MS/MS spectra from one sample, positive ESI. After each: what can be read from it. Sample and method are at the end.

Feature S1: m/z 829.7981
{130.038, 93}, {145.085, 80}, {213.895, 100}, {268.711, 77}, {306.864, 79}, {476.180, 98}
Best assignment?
Unknown. Eluted at 1390 s. Collision energy 30.

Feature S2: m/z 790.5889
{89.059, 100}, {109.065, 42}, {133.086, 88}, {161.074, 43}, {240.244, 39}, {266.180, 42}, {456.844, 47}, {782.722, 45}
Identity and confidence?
Unassigned. Eluted at 1390 s. Collision energy 30.

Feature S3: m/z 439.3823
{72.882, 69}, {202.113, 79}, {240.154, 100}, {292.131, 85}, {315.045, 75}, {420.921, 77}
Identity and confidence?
Unknown. Eluted at 1391 s. Collision energy 30.

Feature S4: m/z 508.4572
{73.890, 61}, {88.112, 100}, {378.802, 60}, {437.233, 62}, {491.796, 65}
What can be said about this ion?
Not annotated. Eluted at 1462 s. Collision energy 30.

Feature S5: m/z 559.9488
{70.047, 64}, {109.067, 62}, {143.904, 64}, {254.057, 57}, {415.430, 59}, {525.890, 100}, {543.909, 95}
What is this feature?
No annotation. Eluted at 1463 s. Collision energy 30.

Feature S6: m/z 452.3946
{89.060, 86}, {133.086, 100}, {220.966, 30}, {239.149, 51} C10H23O6+, {292.899, 25}, {336.214, 27}
Identity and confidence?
C24H54NO6+; most likely C24H50O6 as [M+NH4]+. No structure assigned. Class: Organooxygen compounds. (p = 0.94). Eluted at 1510 s. Collision energy 30.
Ranked candidates for C24H50O6 [M+NH4]+: CCCCCCCCCCCCCCOCCOCCOCCOCCOCCO (30%); CCCCCCCCCCCCC(C)OCCOCCOCCOCCOCCO (in silico) (6%); CCCCCCCCCCCC(CC)OCCOCCOCCOCCOCCO (in silico) (3%); none of these (61%)

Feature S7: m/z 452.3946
{88.871, 26}, {89.060, 38}, {112.956, 31}, {133.086, 100}, {189.972, 28}, {239.149, 91} C10H23O6+
What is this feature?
C24H54NO6+; most likely C24H50O6 as [M+NH4]+. No structure assigned. Class: Organooxygen compounds. (p = 0.93). Eluted at 1538 s. Collision energy 30.
Ranked candidates for C24H50O6 [M+NH4]+: CCCCCCCCCCCCCCOCCOCCOCCOCCOCCO (30%); CCCCCCCCCCCCC(C)OCCOCCOCCOCCOCCO (in silico) (6%); CCCCCCCCCCCC(CC)OCCOCCOCCOCCOCCO (in silico) (3%); none of these (61%)

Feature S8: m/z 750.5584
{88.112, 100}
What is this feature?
Unknown. Eluted at 1539 s. Collision energy 30.

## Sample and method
Species: Caenorhabditis elegans
Mass spectrometer: Thermo Orbitrap ID-X Tribrid
Medium: NGM plates with OP50, 51 mM NaCl
Time: day 1 adult
Method: positive mode lipidomics, C18
Genotype: osm-8(dr170) mutant
Material: whole worms (day 1 adults)
Run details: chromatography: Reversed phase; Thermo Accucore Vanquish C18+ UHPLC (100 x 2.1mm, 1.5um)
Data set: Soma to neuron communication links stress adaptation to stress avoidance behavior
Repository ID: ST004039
